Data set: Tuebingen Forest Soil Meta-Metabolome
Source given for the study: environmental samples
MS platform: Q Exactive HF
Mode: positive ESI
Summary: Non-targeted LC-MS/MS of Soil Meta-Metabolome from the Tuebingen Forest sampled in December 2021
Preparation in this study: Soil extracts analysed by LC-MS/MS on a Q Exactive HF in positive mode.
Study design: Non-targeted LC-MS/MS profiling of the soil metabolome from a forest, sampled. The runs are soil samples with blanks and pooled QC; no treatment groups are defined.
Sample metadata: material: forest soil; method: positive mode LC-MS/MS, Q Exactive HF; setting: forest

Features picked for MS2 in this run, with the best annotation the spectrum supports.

add_spectrum(title=1, pepmass=378.2638, chargeState="1+", rtSec=542, ms2=[(57.0706, 3), (69.0706, 4), (74.0970, 24), (81.0703, 4), (95.0859, 12, "C7H11+"), (107.0858, 4, "C8H11+"), (109.1014, 8, "C8H13+"), (121.1012, 6), (135.1168, 12, "C10H15+"), (149.1324, 6, "C11H17+"), (191.1793, 100, "C14H23+"), (192.1828, 18), (301.2149, 3)])
Annotation: Ion formula C22H36NO4+; adduct and structure open. Confidence 1.00.

add_spectrum(title=2, pepmass=349.2372, chargeState="1+", rtSec=543, ms2=[(69.0704, 21, "C5H9+"), (81.0704, 10, "C6H9+"), (83.0860, 12, "C6H11+"), (95.0859, 14, "C7H11+"), (97.1015, 29, "C7H13+"), (105.0701, 14, "C8H9+"), (111.1169, 13), (119.0855, 14, "C9H11+"), (121.1010, 11), (133.1011, 66), (139.1117, 17, "C9H15O+"), (145.1012, 11, "C11H13+"), (147.1168, 100, "C11H15+"), (148.1201, 12), (161.1322, 13, "C12H17+"), (173.1324, 32, "C13H17+"), (191.1791, 16), (207.1379, 21), (253.1948, 10), (271.2051, 30, "C19H27O+ (C2H6O3 lost)"), (289.2161, 62, "C19H29O2+ (C2H4O2 lost)"), (290.2198, 14)])
Annotation: Level 3: related to the [M+H-H2O]+ ion of 5-(4-acetyloxy-3-hydroxy-2,5,5,8a-tetramethyl-3,4,4a,6,7,8-hexahydronaphthalen-1-yl)-3-methylpentanoic acid, CC(=O)OC1C(O)C(C)=C(CCC(C)CC(=O)O)C2(C)CCCC(C)(C)C12, with -CH2 (-14.0157 Da). 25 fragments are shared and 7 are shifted. That gives C21H33O4+. The formula is firmer than the structure.

add_spectrum(title=3, pepmass=311.1639, chargeState="1+", rtSec=544, ms2=[(181.1012, 20, "C14H13+"), (209.0961, 100, "C15H13O+"), (210.0993, 18), (251.1430, 46, "C18H19O+ (C2H4O2 lost)"), (252.1466, 10)])
Annotation: Ion formula C20H23O3+; adduct and structure open. Confidence 0.99.

add_spectrum(title=4, pepmass=191.1794, chargeState="1+", rtSec=544, ms2=[(58.0658, 14), (69.0705, 29, "C5H9+"), (81.0703, 18, "C6H9+"), (83.0861, 23, "C6H11+"), (93.0704, 28, "C7H9+ (C7H14 lost)"), (95.0860, 63, "C7H11+ (C7H12 lost)"), (105.9635, 18), (107.0859, 42, "C8H11+ (C6H12 lost)"), (107.9601, 12), (109.1016, 69, "C8H13+ (C6H10 lost)"), (119.0857, 11, "C9H11+ (C5H12 lost)"), (121.1014, 57), (133.1010, 12), (135.0442, 35), (135.1169, 73, "C10H15+ (C4H8 lost)"), (136.1203, 13), (137.0962, 39), (139.9820, 19), (141.9703, 11), (149.1327, 42, "C11H17+ (C3H6 lost)"), (167.9772, 24), (191.1793, 100, "C14H23+ precursor")])
Annotation: Ion formula C14H23+; adduct and structure open. Confidence 1.00.

add_spectrum(title=5, pepmass=437.3737, chargeState="1+", rtSec=545, ms2=[(55.0548, 4), (57.0706, 13, "C4H9+"), (69.0704, 5, "C5H9+"), (74.0970, 100, "C4H12N+"), (75.1004, 6), (81.0704, 5, "C6H9+"), (83.0860, 3), (89.0601, 6), (95.0857, 7, "C7H11+"), (107.0858, 6, "C8H11+"), (109.1014, 6, "C8H13+"), (119.0858, 5, "C9H11+"), (121.1014, 6), (133.1014, 5), (135.1166, 7, "C10H15+"), (145.1013, 4), (147.0805, 3), (147.1166, 3), (149.0956, 3), (161.1324, 4), (173.1329, 6, "C13H17+"), (191.1789, 9, "C14H23+")])
Annotation: Ion formula C26H49N2O3+; adduct and structure open. This ion alone may not settle the call. Confidence 0.90.

add_spectrum(title=6, pepmass=271.2056, chargeState="1+", rtSec=546, ms2=[(67.0548, 34, "C5H7+"), (69.0703, 39, "C5H9+"), (81.0704, 71, "C6H9+"), (88.0761, 39), (93.0701, 47, "C7H9+"), (95.0860, 97, "C7H11+"), (105.0701, 48, "C8H9+"), (107.0858, 44, "C8H11+"), (109.1013, 87, "C8H13+"), (119.0857, 51, "C9H11+"), (121.1014, 45), (133.1012, 39), (135.1167, 36, "C10H15+"), (145.1016, 48, "C11H13+"), (147.1168, 46, "C11H15+"), (149.0959, 62, "C10H13O+"), (159.1165, 54, "C12H15+"), (161.1325, 39, "C12H17+"), (173.1326, 49, "C13H17+ (C6H10O lost)"), (189.1277, 37, "C13H17O+ (C6H10 lost)"), (243.2105, 44, "C18H27+ (CO lost)"), (271.2054, 100, "C19H27O+ precursor")])
Annotation: Ion formula C19H27O+; adduct and structure open. Possibly formed in the source. Confidence 1.00.

add_spectrum(title=7, pepmass=275.2369, chargeState="1+", rtSec=546, ms2=[(67.0548, 21, "C5H7+"), (69.0706, 21, "C5H9+"), (79.0547, 16, "C6H7+"), (81.0704, 100, "C6H9+"), (83.0860, 16, "C6H11+"), (93.0703, 35, "C7H9+"), (95.0858, 60, "C7H11+"), (107.0858, 57, "C8H11+"), (109.0649, 16, "C7H9O+"), (109.1014, 43, "C8H13+"), (119.0856, 27, "C9H11+"), (121.1013, 42), (123.1171, 17, "C9H15+"), (125.0961, 60, "C8H13O+"), (133.1010, 30), (135.1169, 31, "C10H15+"), (147.1165, 26, "C11H15+"), (149.1325, 29, "C11H17+"), (161.1322, 30, "C12H17+"), (173.1324, 16, "C13H17+"), (257.2254, 24), (275.2372, 22, "C19H31O+ precursor")])
Annotation: Ion formula C19H31O+; adduct and structure open. Confidence 1.00.

add_spectrum(title=8, pepmass=323.2581, chargeState="1+", rtSec=548, ms2=[(57.0705, 5, "C4H9+"), (69.0704, 11, "C5H9+"), (74.0968, 8), (81.0703, 13, "C6H9+"), (83.0859, 6, "C6H11+"), (93.0701, 9, "C7H9+"), (95.0859, 22, "C7H11+"), (107.0857, 13, "C8H11+"), (109.1013, 12, "C8H13+"), (119.0856, 9, "C9H11+"), (121.1013, 12), (123.1165, 8, "C9H15+"), (133.1006, 7), (135.1168, 13, "C10H15+"), (147.1161, 5, "C11H15+"), (149.1321, 11, "C11H17+"), (157.1006, 5, "C12H13+"), (159.1164, 6, "C12H15+"), (191.1793, 100, "C14H23+"), (192.1826, 16), (201.1635, 8), (308.0650, 6)])
Annotation: Ion C20H35O3+, likely [M+H]+ of C20H34O3; structure open. Confidence 0.95.

add_spectrum(title=9, pepmass=516.3687, chargeState="1+", rtSec=548, ms2=[(57.0704, 11, "C4H9+"), (74.0970, 100), (75.1002, 6), (81.0704, 5, "C6H9+"), (93.0700, 5, "C7H9+"), (95.0857, 8, "C7H11+"), (107.0855, 9, "C8H11+"), (109.1011, 8, "C8H13+"), (119.0854, 9, "C9H11+"), (121.1009, 9), (131.0851, 4, "C10H11+"), (133.1011, 8), (135.1178, 11, "C10H15+"), (147.1166, 5, "C11H15+"), (159.1168, 5, "C12H15+"), (161.1322, 5, "C12H17+"), (173.1320, 9, "C13H17+"), (185.1328, 4, "C14H17+"), (215.1427, 9, "C15H19O+"), (218.0926, 4), (218.1187, 9, "C13H16NO2+"), (449.3031, 4)])
Annotation: Ion formula C31H50NO5+; adduct and structure open. Confidence 1.00.

add_spectrum(title=10, pepmass=364.2845, chargeState="1+", rtSec=549, ms2=[(57.0703, 11, "C4H9+"), (67.0546, 7, "C5H7+"), (74.0970, 58), (81.0702, 11, "C6H9+"), (83.0858, 7, "C6H11+"), (93.0702, 8, "C7H9+"), (95.0859, 19, "C7H11+"), (107.0855, 11, "C8H11+"), (109.1017, 16, "C8H13+"), (119.0853, 7, "C9H11+"), (121.1010, 11), (133.1011, 8), (135.1165, 12, "C10H15+"), (137.0957, 9, "C9H13O+"), (137.1321, 8, "C10H17+"), (145.1004, 7, "C11H13+"), (147.1163, 9, "C11H15+"), (191.1796, 100, "C14H23+"), (192.1829, 19), (269.2251, 17), (287.2373, 18, "C20H31O+ (C2H7NO2 lost)"), (305.2473, 10, "C20H33O2+ (C2H5NO lost)")])
Annotation: Ion formula C22H38NO3+; adduct and structure open. Confidence 1.00.

add_spectrum(title=11, pepmass=245.2263, chargeState="1+", rtSec=550, ms2=[(69.0704, 21, "C5H9+"), (81.0703, 24, "C6H9+"), (83.0859, 18, "C6H11+"), (93.0702, 14, "C7H9+"), (95.0859, 37, "C7H11+"), (105.0701, 14, "C8H9+"), (107.0858, 26, "C8H11+"), (109.1013, 38, "C8H13+"), (119.0856, 22, "C9H11+"), (121.1012, 28), (123.1169, 25, "C9H15+"), (124.0870, 21), (133.1013, 21), (135.1167, 26, "C10H15+"), (137.1324, 18, "C10H17+"), (147.1167, 16, "C11H15+ (C7H14 lost)"), (149.1324, 24, "C11H17+ (C7H12 lost)"), (161.1324, 23, "C12H17+ (C6H12 lost)"), (163.1479, 21, "C12H19+ (C6H10 lost)"), (175.1480, 43, "C13H19+ (C5H10 lost)"), (189.1635, 42, "C14H21+ (C4H8 lost)"), (245.2261, 100, "C18H29+ precursor")])
Annotation: Ion formula C18H29+; adduct and structure open. Confidence 1.00.

add_spectrum(title=12, pepmass=329.2112, chargeState="1+", rtSec=550, ms2=[(69.0706, 9, "C5H9+"), (81.0704, 13, "C6H9+"), (95.0860, 17, "C7H11+"), (107.0854, 10, "C8H11+"), (109.1014, 11, "C8H13+"), (121.1012, 8), (133.1012, 8), (147.0800, 13, "C10H11O+"), (149.0959, 23, "C10H13O+"), (171.0804, 24, "C12H11O+"), (175.1115, 15, "C12H15O+"), (185.0968, 9, "C13H13O+"), (187.1122, 11, "C13H15O+"), (189.1271, 13, "C13H17O+"), (203.1058, 9), (213.1276, 16, "C15H17O+"), (227.1429, 44, "C16H19O+"), (269.1898, 100, "C19H25O+ (C2H4O2 lost)"), (270.1933, 24), (271.2031, 8), (285.1848, 8, "C19H25O2+ (C2H4O lost)"), (329.2085, 22, "C21H29O3+ precursor")])
Annotation: Ion formula C21H29O3+; adduct and structure open. Confidence 1.00.
